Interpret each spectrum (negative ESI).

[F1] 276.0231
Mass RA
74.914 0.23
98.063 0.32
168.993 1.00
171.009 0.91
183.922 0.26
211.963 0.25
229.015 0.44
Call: No confident match or formula. RT 11.3 min. Collision energy 77.

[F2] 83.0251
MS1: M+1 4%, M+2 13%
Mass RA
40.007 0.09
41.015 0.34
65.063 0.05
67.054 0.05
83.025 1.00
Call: Composition C3H3N2O-; not identified further. (p = 1.00). RT 11.3 min. Collision energy 77.

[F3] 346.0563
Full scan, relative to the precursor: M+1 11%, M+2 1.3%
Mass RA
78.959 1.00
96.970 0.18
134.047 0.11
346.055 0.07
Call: adenosine 5'-monophosphate, C10H14N5O7P, [M-H]-, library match (level 2). SMILES Nc1ncnc2c1ncn2C1OC(COP(=O)(O)O)C(O)C1O The spectrum does not separate it from 3'-AMP (Nc1ncnc2c1ncn2C1OC(CO)C(OP(=O)(O)O)C1O). RT 11.4 min. Collision energy 77.
Fragment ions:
78.959 O3P-
96.970 H2O4P-
134.047 C5H4N5-
346.055 C10H13N5O7P- (precursor)

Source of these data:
Source: Escherichia coli
Acquired on: Thermo Orbitrap Exploris 240
Strain: clinical isolate
Material: bacterial cell pellet
Time: 2 h
Treatment: untreated growth control
Run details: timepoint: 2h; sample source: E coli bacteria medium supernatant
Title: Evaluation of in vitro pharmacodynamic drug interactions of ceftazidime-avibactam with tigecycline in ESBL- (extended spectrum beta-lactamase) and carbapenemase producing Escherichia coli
